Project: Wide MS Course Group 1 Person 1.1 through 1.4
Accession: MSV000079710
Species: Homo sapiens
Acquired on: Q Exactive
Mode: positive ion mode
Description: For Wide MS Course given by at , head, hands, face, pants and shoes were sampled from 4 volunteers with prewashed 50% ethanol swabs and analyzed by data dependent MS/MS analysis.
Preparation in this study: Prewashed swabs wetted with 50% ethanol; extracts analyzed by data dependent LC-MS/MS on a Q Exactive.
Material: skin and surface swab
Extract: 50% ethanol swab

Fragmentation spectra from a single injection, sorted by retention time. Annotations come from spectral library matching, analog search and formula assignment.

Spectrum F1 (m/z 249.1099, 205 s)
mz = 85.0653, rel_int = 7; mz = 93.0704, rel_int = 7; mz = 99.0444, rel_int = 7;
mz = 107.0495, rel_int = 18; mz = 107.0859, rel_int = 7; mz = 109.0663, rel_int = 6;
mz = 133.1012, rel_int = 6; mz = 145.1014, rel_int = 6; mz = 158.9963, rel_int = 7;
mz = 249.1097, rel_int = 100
C12H18NaO4+; most likely C12H18O4 as [M+Na]+. No structure assigned. Another ion of the same compound would help confirm this. Estimated probability 0.91.
Annotated peaks: 85.0653 C5H9O+ (loss of C7H9NaO3); 93.0704 C7H9+ (loss of C5H9NaO4); 99.0444 C5H7O2+ (loss of C7H11NaO2); 107.0495 C7H7O+ (loss of C5H11NaO3); 107.0859 C8H11+ (loss of C4H7NaO4); 133.1012 C10H13+ (loss of C2H5NaO4); 145.1014 C11H13+ (loss of CH5NaO4); 249.1097 precursor

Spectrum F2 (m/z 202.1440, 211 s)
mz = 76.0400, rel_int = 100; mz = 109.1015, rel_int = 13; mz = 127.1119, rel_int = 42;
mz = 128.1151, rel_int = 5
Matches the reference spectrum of Capryloylglycine. Formula C10H19NO3, ion [M+H]+, structure CCCCCCCC(=O)NCC(=O)O. Compound class: Carboxylic acids and derivatives.
Annotated peaks: 76.0400 C2H6NO2+ (loss of C8H14O); 109.1015 C8H13+ (loss of C2H7NO3); 127.1119 C8H15O+ from *C(=O)CCCCCCC

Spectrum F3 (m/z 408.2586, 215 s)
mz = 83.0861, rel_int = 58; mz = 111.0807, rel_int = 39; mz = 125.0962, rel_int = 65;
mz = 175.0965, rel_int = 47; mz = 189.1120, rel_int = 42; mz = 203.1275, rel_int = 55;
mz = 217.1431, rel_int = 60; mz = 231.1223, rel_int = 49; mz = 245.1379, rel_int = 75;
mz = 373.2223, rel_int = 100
Ion formula C19H38NO8+; adduct and structure open. Estimated probability 0.99.
Annotated peaks: 83.0861 C6H11+; 111.0807 C7H11O+; 175.0965 C8H15O4+; 189.1120 C9H17O4+; 203.1275 C10H19O4+; 217.1431 C11H21O4+ (loss of C8H17NO4); 231.1223 C11H19O5+ (loss of C8H19NO3); 245.1379 C12H21O5+ (loss of C7H17NO3); 373.2223 C19H33O7+ (loss of H2O + NH3)

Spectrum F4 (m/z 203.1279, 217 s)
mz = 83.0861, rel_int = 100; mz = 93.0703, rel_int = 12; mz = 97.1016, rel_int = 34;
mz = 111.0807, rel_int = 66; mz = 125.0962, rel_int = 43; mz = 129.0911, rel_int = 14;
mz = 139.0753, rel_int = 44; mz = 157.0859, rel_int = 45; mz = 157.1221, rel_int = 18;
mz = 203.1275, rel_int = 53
Ion formula C10H19O4+; adduct and structure open. Estimated probability 1.00. Possibly an in-source product of F3.
Annotated peaks: 83.0861 C6H11+ (loss of C4H8O4); 93.0703 C7H9+ (loss of C3H10O4); 97.1016 C7H13+ (loss of C3H6O4); 111.0807 C7H11O+ (loss of C3H8O3); 129.0911 C7H13O2+ (loss of C3H6O2); 139.0753 C8H11O2+ (loss of C2H8O2); 157.0859 C8H13O3+ (loss of C2H6O); 157.1221 C9H17O2+ (loss of CH2O2); 203.1275 precursor

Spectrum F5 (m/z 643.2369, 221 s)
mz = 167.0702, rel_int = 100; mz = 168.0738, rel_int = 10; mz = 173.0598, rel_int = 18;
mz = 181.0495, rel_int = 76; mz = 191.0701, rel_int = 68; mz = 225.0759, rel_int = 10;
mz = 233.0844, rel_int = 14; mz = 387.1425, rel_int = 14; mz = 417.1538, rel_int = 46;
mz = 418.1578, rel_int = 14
C33H39O13+; most likely C33H38O13 as [M+H]+. No structure assigned. Class: Furanoid lignans. Estimated probability 0.90.
Annotated peaks: 167.0702 C9H11O3+; 173.0598 C11H9O2+; 181.0495 C9H9O4+; 191.0701 C11H11O3+; 225.0759 C11H13O5+; 387.1425 C21H23O7+; 417.1538 C22H25O8+

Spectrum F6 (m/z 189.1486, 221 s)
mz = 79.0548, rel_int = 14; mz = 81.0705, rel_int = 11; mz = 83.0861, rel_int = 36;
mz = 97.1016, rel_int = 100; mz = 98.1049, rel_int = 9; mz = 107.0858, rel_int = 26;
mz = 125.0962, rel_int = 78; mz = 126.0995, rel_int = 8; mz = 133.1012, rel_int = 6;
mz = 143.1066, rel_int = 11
C10H21O3+; most likely C10H20O3 as [M+H]+. No structure assigned. Class: Fatty Acyls. Estimated probability 0.99.
Annotated peaks: 79.0548 C6H7+ (loss of C4H14O3); 81.0705 C6H9+ (loss of C4H12O3); 83.0861 C6H11+ (loss of C4H10O3); 97.1016 C7H13+ (loss of C3H8O3); 107.0858 C8H11+ (loss of C2H10O3); 143.1066 C8H15O2+ (loss of C2H6O)

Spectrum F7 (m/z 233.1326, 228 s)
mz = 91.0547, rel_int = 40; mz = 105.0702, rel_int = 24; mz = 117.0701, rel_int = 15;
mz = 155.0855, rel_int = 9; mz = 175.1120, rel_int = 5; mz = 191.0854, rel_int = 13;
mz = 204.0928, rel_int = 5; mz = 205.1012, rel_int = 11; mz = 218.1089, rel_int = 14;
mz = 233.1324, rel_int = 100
Ion formula C18H17+; adduct and structure open. Estimated probability 1.00.
Annotated peaks: 91.0547 C7H7+ (loss of C11H10); 105.0702 C8H9+ (loss of C10H8); 117.0701 C9H9+ (loss of C9H8); 155.0855 C12H11+ (loss of C6H6); 191.0854 C15H11+ (loss of C3H6); 204.0928 C16H12+•; 205.1012 C16H13+ (loss of C2H4); 218.1089 C17H14+•; 233.1324 precursor

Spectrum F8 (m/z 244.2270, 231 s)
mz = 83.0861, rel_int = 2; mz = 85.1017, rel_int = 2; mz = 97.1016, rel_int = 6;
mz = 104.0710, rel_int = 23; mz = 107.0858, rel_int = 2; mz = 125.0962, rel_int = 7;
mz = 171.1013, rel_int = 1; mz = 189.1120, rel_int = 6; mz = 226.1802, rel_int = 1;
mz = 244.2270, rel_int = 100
Ion formula C14H30NO2+; adduct and structure open. Estimated probability 0.98.
Annotated peaks: 83.0861 C6H11+ (loss of C8H19NO2); 85.1017 C6H13+ (loss of C8H17NO2); 97.1016 C7H13+ (loss of C7H17NO2); 104.0710 C4H10NO2+ (loss of C10H20); 107.0858 C8H11+ (loss of C6H19NO2); 244.2270 precursor

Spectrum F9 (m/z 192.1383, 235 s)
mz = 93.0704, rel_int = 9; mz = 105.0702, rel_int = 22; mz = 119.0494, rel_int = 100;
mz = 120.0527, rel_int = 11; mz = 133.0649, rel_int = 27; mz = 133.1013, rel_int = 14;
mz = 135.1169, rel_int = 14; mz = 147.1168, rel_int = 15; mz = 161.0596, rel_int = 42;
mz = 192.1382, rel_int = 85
Ion formula C12H18NO+; adduct and structure open. Estimated probability 1.00.
Annotated peaks: 93.0704 C7H9+ (loss of C5H9NO); 105.0702 C8H9+ (loss of C4H9NO); 119.0494 C8H7O+ (loss of C4H11N); 133.0649 C9H9O+ (loss of C3H9N); 133.1013 C10H13+ (loss of C2H5NO); 135.1169 C10H15+ (loss of C2H3NO); 147.1168 C11H15+ (loss of CH3NO); 192.1382 precursor

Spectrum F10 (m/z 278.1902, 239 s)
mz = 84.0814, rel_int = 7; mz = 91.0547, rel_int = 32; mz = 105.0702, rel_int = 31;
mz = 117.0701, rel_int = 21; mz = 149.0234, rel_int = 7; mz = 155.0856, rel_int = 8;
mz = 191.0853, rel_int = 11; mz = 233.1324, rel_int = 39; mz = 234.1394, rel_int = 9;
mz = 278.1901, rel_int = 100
Ion formula C20H24N+; adduct and structure open. Class: Dibenzocycloheptenes. Estimated probability 1.00.
Annotated peaks: 84.0814 C5H10N+ (loss of C15H14); 91.0547 C7H7+ (loss of C13H17N); 105.0702 C8H9+ (loss of C12H15N); 117.0701 C9H9+ (loss of C11H15N); 155.0856 C12H11+ (loss of C8H13N); 191.0853 C15H11+ (loss of C5H13N); 233.1324 C18H17+ (loss of C2H7N); 278.1901 precursor

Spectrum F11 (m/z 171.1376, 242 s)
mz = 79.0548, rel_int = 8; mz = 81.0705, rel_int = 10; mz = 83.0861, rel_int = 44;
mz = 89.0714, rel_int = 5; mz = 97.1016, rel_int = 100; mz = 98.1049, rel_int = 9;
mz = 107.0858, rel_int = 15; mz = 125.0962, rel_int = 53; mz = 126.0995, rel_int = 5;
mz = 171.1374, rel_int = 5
Ion formula C10H19O2+; adduct and structure open. Class: Fatty Acyls. Possibly formed in the source. Estimated probability 1.00.
Annotated peaks: 79.0548 C6H7+ (loss of C4H12O2); 81.0705 C6H9+ (loss of C4H10O2); 83.0861 C6H11+ (loss of C4H8O2); 97.1016 C7H13+ (loss of C3H6O2); 107.0858 C8H11+ (loss of C2H8O2); 171.1374 precursor

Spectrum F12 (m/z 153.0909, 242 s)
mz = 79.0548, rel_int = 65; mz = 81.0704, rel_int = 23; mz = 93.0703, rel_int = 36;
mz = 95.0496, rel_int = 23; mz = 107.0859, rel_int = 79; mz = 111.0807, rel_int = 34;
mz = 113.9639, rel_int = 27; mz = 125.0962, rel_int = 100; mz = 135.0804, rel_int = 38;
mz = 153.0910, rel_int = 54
Ion formula C9H13O2+; adduct and structure open. Possibly formed in the source. Estimated probability 1.00.
Annotated peaks: 79.0548 C6H7+ (loss of C3H6O2); 81.0704 C6H9+ (loss of C3H4O2); 93.0703 C7H9+ (loss of C2H4O2); 95.0496 C6H7O+ (loss of C3H6O); 107.0859 C8H11+ (loss of CH2O2); 111.0807 C7H11O+ (loss of C2H2O); 153.0910 precursor

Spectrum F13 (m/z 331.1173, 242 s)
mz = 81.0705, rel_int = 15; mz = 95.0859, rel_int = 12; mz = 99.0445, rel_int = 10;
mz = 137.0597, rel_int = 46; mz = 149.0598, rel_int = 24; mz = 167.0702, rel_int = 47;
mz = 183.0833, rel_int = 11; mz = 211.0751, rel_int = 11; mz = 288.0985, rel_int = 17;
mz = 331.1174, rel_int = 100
C18H19O6+; most likely C18H18O6 as [M+H]+. No structure assigned. Estimated probability 0.81.
Annotated peaks: 81.0705 C6H9+; 95.0859 C7H11+; 99.0445 C5H7O2+; 137.0597 C8H9O2+ (loss of C10H10O4); 149.0598 C9H9O2+ (loss of C9H10O4); 167.0702 C9H11O3+ (loss of C9H8O3); 211.0751 C14H11O2+ (loss of C4H8O4); 288.0985 C16H16O5+•; 331.1174 precursor

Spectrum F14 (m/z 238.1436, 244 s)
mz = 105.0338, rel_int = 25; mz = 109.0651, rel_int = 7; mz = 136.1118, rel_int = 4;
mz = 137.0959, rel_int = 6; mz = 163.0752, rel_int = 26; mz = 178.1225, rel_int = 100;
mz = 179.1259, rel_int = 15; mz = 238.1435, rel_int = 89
Ion formula C13H20NO3+; adduct and structure open. Estimated probability 1.00.
Annotated peaks: 105.0338 C7H5O+ (loss of C6H15NO2); 109.0651 C7H9O+ (loss of C6H11NO2); 136.1118 C9H14N+ (loss of C4H6O3); 137.0959 C9H13O+ (loss of C4H7NO2); 163.0752 C10H11O2+ (loss of C3H9NO); 178.1225 C11H16NO+ (loss of C2H4O2); 238.1435 precursor

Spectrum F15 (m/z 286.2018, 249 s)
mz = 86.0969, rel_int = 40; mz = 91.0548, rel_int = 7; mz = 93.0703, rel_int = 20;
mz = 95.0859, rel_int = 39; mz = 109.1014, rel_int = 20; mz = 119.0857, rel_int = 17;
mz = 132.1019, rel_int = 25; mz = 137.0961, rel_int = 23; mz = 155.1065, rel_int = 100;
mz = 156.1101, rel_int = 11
Ion formula C15H28NO4+; adduct and structure open. Class: Carboxylic acids and derivatives. Estimated probability 1.00.
Annotated peaks: 86.0969 C5H12N+; 91.0548 C7H7+ (loss of C8H21NO4); 93.0703 C7H9+ (loss of C8H19NO4); 95.0859 C7H11+ (loss of C8H17NO4); 109.1014 C8H13+ (loss of C7H15NO4); 119.0857 C9H11+ (loss of C6H17NO4); 132.1019 C6H14NO2+ (loss of C9H14O2); 137.0961 C9H13O+ (loss of C6H15NO3); 155.1065 C9H15O2+ (loss of C6H13NO2)

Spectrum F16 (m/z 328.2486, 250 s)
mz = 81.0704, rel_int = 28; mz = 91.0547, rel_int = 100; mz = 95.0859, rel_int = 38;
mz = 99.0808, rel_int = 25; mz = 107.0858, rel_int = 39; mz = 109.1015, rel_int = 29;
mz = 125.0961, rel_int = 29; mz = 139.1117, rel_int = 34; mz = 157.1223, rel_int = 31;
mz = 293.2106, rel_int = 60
Ion formula C18H34NO4+; adduct and structure open. Estimated probability 0.99.
Annotated peaks: 81.0704 C6H9+; 91.0547 C7H7+; 95.0859 C7H11+; 99.0808 C6H11O+; 107.0858 C8H11+; 109.1015 C8H13+; 139.1117 C9H15O+ (loss of C9H19NO3); 157.1223 C9H17O2+ (loss of C9H17NO2); 293.2106 C18H29O3+ (loss of H2O + NH3)

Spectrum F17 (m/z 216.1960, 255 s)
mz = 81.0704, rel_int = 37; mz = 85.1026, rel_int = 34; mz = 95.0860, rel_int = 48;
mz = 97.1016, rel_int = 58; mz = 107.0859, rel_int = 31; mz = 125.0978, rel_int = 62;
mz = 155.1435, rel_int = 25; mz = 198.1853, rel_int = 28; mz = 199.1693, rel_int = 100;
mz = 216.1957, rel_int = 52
C12H26NO2+; most likely C12H25NO2 as [M+H]+. No structure assigned. Class: Organonitrogen compounds. Estimated probability 0.97.
Candidates for C12H25NO2 [M+H]+, with the chance of each: NAE 10:0, CCCCCCCCCC(=O)NCCO: 46%; 2-aminoethyl decanoate, CCCCCCCCCC(=O)OCCN: 6%; other: 48%
Annotated peaks: 81.0704 C6H9+ (loss of C6H17NO2); 95.0860 C7H11+ (loss of C5H15NO2); 97.1016 C7H13+ (loss of C5H13NO2); 107.0859 C8H11+ (loss of C4H15NO2); 155.1435 C10H19O+ (loss of C2H7NO); 198.1853 C12H24NO+ (loss of H2O); 199.1693 C12H23O2+ (loss of NH3); 216.1957 precursor

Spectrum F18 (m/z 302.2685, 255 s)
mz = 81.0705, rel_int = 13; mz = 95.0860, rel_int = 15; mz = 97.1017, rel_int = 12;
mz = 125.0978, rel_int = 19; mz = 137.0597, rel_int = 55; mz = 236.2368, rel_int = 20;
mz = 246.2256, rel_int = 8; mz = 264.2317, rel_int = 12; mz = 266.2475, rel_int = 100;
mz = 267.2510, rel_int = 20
C17H36NO3+; most likely C17H35NO3 as [M+H]+. No structure assigned. Estimated probability 0.95.
Annotated peaks: 81.0705 C6H9+; 95.0860 C7H11+; 97.1017 C7H13+; 236.2368 C16H30N+ (loss of CH6O3); 266.2475 C17H32NO+ (loss of 2 H2O)

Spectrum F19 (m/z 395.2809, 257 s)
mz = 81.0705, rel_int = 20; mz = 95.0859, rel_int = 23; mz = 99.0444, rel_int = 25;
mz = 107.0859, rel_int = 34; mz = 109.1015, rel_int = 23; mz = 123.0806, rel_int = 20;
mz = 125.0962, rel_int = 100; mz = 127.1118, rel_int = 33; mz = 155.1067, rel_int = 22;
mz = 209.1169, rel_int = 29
Ion formula C23H39O5+; adduct and structure open. Estimated probability 0.98.
Annotated peaks: 81.0705 C6H9+; 95.0859 C7H11+; 99.0444 C5H7O2+; 107.0859 C8H11+; 109.1015 C8H13+; 127.1118 C8H15O+; 155.1067 C9H15O2+; 209.1169 C12H17O3+ (loss of C11H22O2)

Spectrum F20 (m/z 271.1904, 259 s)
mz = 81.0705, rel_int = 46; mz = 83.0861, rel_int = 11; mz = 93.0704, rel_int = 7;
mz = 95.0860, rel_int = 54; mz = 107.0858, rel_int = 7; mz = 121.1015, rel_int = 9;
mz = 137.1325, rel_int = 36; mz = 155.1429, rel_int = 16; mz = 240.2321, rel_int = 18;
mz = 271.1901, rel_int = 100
C15H27O4+; most likely C15H26O4 as [M+H]+. No structure assigned. Estimated probability 0.85.
Annotated peaks: 81.0705 C6H9+ (loss of C9H18O4); 83.0861 C6H11+ (loss of C9H16O4); 93.0704 C7H9+ (loss of C8H18O4); 95.0860 C7H11+ (loss of C8H16O4); 107.0858 C8H11+ (loss of C7H16O4); 121.1015 C9H13+ (loss of C6H14O4); 137.1325 C10H17+ (loss of C5H10O4); 155.1429 C10H19O+ (loss of C5H8O3); 271.1901 precursor

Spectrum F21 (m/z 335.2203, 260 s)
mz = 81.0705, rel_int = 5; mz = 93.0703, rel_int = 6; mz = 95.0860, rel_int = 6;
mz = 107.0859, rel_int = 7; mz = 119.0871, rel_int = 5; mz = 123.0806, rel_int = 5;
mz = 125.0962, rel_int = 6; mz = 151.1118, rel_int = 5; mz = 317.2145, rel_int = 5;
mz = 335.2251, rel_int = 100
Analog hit: FA 18:3;O2 | [M+H-H2O]+ | delta +42.0106 | +C2H2O. 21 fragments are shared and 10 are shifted. Ion formula C20H31O4+. The scaffold is a hypothesis.
Annotated peaks: 81.0705 C6H9+; 93.0703 C7H9+; 95.0860 C7H11+; 107.0859 C8H11+; 151.1118 C10H15O+ (loss of C10H16O3); 335.2251 precursor

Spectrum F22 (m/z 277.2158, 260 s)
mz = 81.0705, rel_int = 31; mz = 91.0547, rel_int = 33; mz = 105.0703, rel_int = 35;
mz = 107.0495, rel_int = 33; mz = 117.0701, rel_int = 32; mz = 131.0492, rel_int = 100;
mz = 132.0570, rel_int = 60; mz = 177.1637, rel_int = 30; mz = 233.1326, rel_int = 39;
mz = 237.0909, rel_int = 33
Ion formula C18H29O2+; adduct and structure open. Estimated probability 1.00.
Annotated peaks: 81.0705 C6H9+ (loss of C12H20O2); 91.0547 C7H7+ (loss of C11H22O2); 105.0703 C8H9+ (loss of C10H20O2); 107.0495 C7H7O+ (loss of C11H22O); 117.0701 C9H9+ (loss of C9H20O2); 131.0492 C9H7O+ (loss of C9H22O); 132.0570 C9H8O+•; 177.1637 C13H21+ (loss of C5H8O2)

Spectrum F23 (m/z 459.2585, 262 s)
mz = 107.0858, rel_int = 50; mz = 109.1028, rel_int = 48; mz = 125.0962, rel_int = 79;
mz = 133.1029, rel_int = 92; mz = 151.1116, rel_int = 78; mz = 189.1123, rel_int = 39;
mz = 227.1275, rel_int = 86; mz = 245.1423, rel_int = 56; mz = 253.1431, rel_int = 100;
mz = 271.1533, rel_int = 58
Ion formula C23H39O9+; adduct and structure open. Estimated probability 0.96.
Annotated peaks: 107.0858 C8H11+; 151.1116 C10H15O+; 189.1123 C9H17O4+; 227.1275 C12H19O4+; 253.1431 C14H21O4+; 271.1533 C14H23O5+ (loss of C9H16O4)

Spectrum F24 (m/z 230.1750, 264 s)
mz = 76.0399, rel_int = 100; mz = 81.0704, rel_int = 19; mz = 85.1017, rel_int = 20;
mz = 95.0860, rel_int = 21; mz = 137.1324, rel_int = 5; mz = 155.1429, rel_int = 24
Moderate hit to Gly-C10:0, C(NC(=O)CCCCCCCCC)C(=O)O; C12H23NO3 as [M+H]+. The formula is firmer than the structure.
Annotated peaks: 76.0399 C2H6NO2+ (loss of C10H18O); 81.0704 C6H9+ (loss of C6H15NO3); 85.1017 C6H13+ (loss of C6H11NO3); 95.0860 C7H11+ (loss of C5H13NO3); 137.1324 C10H17+ (loss of C2H7NO3); 155.1429 C10H19O+ (loss of C2H5NO2)

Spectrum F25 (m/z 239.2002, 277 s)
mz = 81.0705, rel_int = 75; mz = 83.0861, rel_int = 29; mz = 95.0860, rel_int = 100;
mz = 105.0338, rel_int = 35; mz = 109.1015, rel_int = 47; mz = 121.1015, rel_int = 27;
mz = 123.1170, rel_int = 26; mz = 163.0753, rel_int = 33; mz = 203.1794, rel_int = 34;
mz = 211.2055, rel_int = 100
Ion formula C15H27O2+; adduct and structure open. Estimated probability 1.00.
Annotated peaks: 81.0705 C6H9+ (loss of C9H18O2); 83.0861 C6H11+ (loss of C9H16O2); 95.0860 C7H11+ (loss of C8H16O2); 109.1015 C8H13+ (loss of C7H14O2); 121.1015 C9H13+ (loss of C6H14O2); 123.1170 C9H15+ (loss of C6H12O2); 203.1794 C15H23+ (loss of 2 H2O); 211.2055 C14H27O+ (loss of CO)

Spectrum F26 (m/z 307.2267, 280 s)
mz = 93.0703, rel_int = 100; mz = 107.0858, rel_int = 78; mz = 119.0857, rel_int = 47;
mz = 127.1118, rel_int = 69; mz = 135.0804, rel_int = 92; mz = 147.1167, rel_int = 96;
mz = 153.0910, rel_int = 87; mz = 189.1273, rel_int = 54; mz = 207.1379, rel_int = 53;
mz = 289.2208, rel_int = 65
C19H31O3+; most likely C19H30O3 as [M+H]+. No structure assigned. Estimated probability 0.80.
Annotated peaks: 93.0703 C7H9+; 107.0858 C8H11+; 119.0857 C9H11+ (loss of C10H20O3); 127.1118 C8H15O+ (loss of C11H16O2); 147.1167 C11H15+ (loss of C8H16O3); 153.0910 C9H13O2+ (loss of C10H18O); 189.1273 C13H17O+ (loss of C6H14O2); 207.1379 C13H19O2+ (loss of C6H12O)

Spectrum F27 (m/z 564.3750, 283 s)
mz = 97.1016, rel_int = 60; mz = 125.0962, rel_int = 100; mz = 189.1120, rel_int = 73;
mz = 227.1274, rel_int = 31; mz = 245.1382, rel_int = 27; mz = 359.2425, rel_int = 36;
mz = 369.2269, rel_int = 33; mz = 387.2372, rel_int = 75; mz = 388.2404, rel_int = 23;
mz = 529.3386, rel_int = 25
C28H54NO10+; most likely C28H50O10 as [M+NH4]+. No structure assigned. Estimated probability 0.96.
Annotated peaks: 97.1016 C7H13+; 189.1120 C9H17O4+; 227.1274 C12H19O4+; 245.1382 C12H21O5+; 359.2425 C19H35O6+; 387.2372 C20H35O7+ (loss of C8H19NO3); 529.3386 C28H49O9+ (loss of H2O + NH3)

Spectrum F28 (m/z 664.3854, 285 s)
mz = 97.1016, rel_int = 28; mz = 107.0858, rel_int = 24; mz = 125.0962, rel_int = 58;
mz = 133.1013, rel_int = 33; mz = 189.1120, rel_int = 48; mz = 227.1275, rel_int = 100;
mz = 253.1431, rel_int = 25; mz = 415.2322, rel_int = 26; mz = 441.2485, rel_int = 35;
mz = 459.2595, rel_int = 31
Ion formula C32H58NO13+; adduct and structure open. Estimated probability 0.99.
Annotated peaks: 97.1016 C7H13+; 107.0858 C8H11+; 133.1013 C10H13+; 189.1120 C9H17O4+; 227.1275 C12H19O4+; 253.1431 C14H21O4+; 415.2322 C21H35O8+; 441.2485 C23H37O8+; 459.2595 C23H39O9+

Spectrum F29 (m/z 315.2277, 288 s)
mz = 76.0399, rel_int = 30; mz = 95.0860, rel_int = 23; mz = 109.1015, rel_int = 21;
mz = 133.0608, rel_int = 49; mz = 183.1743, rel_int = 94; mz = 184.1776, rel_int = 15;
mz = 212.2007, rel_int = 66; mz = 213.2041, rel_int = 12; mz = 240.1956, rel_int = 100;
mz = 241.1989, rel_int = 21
C16H31N2O4+; most likely C16H30N2O4 as [M+H]+. No structure assigned. Class: Carboxylic acids and derivatives. Estimated probability 0.98.
Candidates for C16H30N2O4 [M+H]+, with the chance of each: 2-[[2-(dodecanoylamino)acetyl]amino]acetic acid, CCCCCCCCCCCC(=O)NCC(=O)NCC(=O)O: 44%; other: 56%
Annotated peaks: 76.0399 C2H6NO2+; 95.0860 C7H11+; 109.1015 C8H13+; 133.0608 C4H9N2O3+ (loss of C12H22O); 183.1743 C12H23O+ (loss of C4H8N2O3); 212.2007 C13H26NO+ (loss of C3H5NO3); 240.1956 C14H26NO2+ (loss of C2H5NO2)

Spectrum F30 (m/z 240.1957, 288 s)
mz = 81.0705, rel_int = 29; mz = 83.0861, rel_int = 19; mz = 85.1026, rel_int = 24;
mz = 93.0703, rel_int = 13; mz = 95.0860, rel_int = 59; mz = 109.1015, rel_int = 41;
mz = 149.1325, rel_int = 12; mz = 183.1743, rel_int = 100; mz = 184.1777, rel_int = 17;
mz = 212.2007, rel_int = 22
Ion formula C14H26NO2+; adduct and structure open. Estimated probability 0.96.
Annotated peaks: 81.0705 C6H9+ (loss of C8H17NO2); 83.0861 C6H11+ (loss of C8H15NO2); 93.0703 C7H9+ (loss of C7H17NO2); 95.0860 C7H11+ (loss of C7H15NO2); 109.1015 C8H13+ (loss of C6H13NO2); 149.1325 C11H17+ (loss of C3H9NO2); 183.1743 C12H23O+ (loss of C2H3NO); 212.2007 C13H26NO+ (loss of CO)

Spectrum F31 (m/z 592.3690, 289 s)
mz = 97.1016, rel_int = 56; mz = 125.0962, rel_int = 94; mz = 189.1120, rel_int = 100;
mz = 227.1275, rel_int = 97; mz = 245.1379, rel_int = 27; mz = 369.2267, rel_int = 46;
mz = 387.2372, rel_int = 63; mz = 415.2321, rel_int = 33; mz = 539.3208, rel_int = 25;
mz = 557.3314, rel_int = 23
C29H54NO11+; most likely C29H50O11 as [M+NH4]+. No structure assigned. Estimated probability 1.00.
Annotated peaks: 97.1016 C7H13+; 189.1120 C9H17O4+; 227.1275 C12H19O4+; 245.1379 C12H21O5+; 369.2267 C20H33O6+; 387.2372 C20H35O7+; 415.2321 C21H35O8+ (loss of C8H19NO3); 539.3208 C29H47O9+ (loss of 2 H2O + NH3); 557.3314 C29H49O10+ (loss of H2O + NH3)

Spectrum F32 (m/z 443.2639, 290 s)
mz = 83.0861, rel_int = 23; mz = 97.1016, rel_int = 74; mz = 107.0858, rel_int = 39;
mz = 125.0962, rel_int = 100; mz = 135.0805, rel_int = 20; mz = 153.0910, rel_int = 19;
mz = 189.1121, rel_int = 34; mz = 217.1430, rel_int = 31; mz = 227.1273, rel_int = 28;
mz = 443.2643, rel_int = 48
Ion formula C23H39O8+; adduct and structure open. Estimated probability 0.94.
Annotated peaks: 83.0861 C6H11+; 97.1016 C7H13+; 107.0858 C8H11+; 153.0910 C9H13O2+; 189.1121 C9H17O4+; 217.1430 C11H21O4+; 227.1273 C12H19O4+; 443.2643 precursor

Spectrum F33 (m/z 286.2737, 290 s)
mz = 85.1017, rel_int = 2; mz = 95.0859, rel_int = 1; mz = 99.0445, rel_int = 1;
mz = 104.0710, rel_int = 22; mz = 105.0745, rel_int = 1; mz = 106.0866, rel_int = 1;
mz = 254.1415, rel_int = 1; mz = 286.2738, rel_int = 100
Ion formula C17H36NO2+; adduct and structure open. Estimated probability 0.98.
Annotated peaks: 85.1017 C6H13+; 95.0859 C7H11+ (loss of C10H25NO2); 99.0445 C5H7O2+ (loss of C12H29N); 104.0710 C4H10NO2+ (loss of C13H26); 106.0866 C4H12NO2+ (loss of C13H24); 286.2738 precursor

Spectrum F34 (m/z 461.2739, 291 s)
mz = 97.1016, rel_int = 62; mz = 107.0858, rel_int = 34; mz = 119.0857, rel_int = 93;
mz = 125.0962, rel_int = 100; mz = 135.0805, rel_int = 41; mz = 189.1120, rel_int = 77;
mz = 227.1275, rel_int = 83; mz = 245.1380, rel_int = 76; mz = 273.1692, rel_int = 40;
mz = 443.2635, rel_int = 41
C23H41O9+; most likely C23H40O9 as [M+H]+. No structure assigned. Estimated probability 0.87.
Annotated peaks: 97.1016 C7H13+; 107.0858 C8H11+; 119.0857 C9H11+; 189.1120 C9H17O4+; 227.1275 C12H19O4+; 245.1380 C12H21O5+; 273.1692 C14H25O5+ (loss of C9H16O4); 443.2635 C23H39O8+ (loss of H2O)

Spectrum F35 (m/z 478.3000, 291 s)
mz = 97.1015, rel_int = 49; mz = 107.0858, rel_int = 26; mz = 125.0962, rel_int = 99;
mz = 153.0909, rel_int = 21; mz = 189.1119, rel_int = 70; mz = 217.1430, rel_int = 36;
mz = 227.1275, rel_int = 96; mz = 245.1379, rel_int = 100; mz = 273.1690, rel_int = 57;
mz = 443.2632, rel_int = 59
C23H44NO9+; most likely C23H40O9 as [M+NH4]+. No structure assigned. Estimated probability 0.98.
Candidates for C23H40O9 [M+NH4]+, with the chance of each: CCOC(=O)CCCCCCCC(=O)OCC(O)COC(=O)CCCCCCCC(=O)O (in silico): 8%; CCOC(=O)CCCCCCCC(=O)OCC(CO)OC(=O)CCCCCCCC(=O)O (in silico): 6%; CCOC(=O)CCCCCCCC(=O)OC(CO)COC(=O)CCCCCCCC(=O)O (in silico): 3%; other: 83%
Annotated peaks: 97.1015 C7H13+; 107.0858 C8H11+; 153.0909 C9H13O2+; 189.1119 C9H17O4+; 217.1430 C11H21O4+; 227.1275 C12H19O4+; 245.1379 C12H21O5+; 273.1690 C14H25O5+; 443.2632 C23H39O8+ (loss of H2O + NH3)

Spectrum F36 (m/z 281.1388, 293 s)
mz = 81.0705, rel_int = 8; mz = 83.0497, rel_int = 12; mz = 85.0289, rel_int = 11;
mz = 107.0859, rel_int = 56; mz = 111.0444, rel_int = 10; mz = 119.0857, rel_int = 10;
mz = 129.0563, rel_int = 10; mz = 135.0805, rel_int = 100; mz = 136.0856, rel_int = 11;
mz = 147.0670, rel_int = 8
Ion formula C15H21O5+; adduct and structure open. Estimated probability 0.99.
Candidates for C15H22O6 [M+H-H2O]+, with the chance of each: Cc1ccc(C2OC(CO)C(O)C(C(O)CO)O2)cc1C: 9%; Cc1ccc(C2OCC(O)C(C(O)C(O)CO)O2)c(C)c1: 5%; other: 86%
Annotated peaks: 81.0705 C6H9+; 83.0497 C5H7O+ (loss of C10H14O4); 85.0289 C4H5O2+ (loss of C11H16O3); 107.0859 C8H11+ (loss of C7H10O5); 111.0444 C6H7O2+ (loss of C9H14O3); 119.0857 C9H11+ (loss of C6H10O5)

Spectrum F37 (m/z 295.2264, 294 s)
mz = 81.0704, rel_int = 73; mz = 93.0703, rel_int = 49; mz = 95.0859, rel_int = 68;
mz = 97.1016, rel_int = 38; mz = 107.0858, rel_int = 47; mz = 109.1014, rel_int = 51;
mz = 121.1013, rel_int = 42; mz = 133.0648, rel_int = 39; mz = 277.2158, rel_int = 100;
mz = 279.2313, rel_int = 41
[M+H]+ of C18H30O3. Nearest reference: FA 18:3;O; the fit is partial. (fatty acid).
Annotated peaks: 81.0704 C6H9+; 93.0703 C7H9+; 95.0859 C7H11+; 97.1016 C7H13+ (loss of C11H18O3); 107.0858 C8H11+ (loss of C10H20O3); 109.1014 C8H13+ (loss of C10H18O3); 121.1013 C9H13+ (loss of C9H18O3); 277.2158 C18H29O2+ (loss of H2O)

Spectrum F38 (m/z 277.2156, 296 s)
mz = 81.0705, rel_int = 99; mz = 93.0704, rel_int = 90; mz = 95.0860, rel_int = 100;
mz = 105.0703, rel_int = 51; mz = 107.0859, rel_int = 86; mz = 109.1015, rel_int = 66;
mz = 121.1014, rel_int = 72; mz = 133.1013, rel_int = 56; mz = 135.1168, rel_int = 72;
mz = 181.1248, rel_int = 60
Level 3: C18H28O2 | [M+H]+ | FA 18:4 or isomer. (fatty acid) Possibly an in-source product of F37.
Annotated peaks: 81.0705 C6H9+ (loss of C12H20O2); 93.0704 C7H9+ (loss of C11H20O2); 95.0860 C7H11+ (loss of C11H18O2); 105.0703 C8H9+ (loss of C10H20O2); 107.0859 C8H11+ (loss of C10H18O2); 109.1015 C8H13+ (loss of C10H16O2); 121.1014 C9H13+ (loss of C9H16O2); 133.1013 C10H13+ (loss of C8H16O2); 135.1168 C10H15+ (loss of C8H14O2)
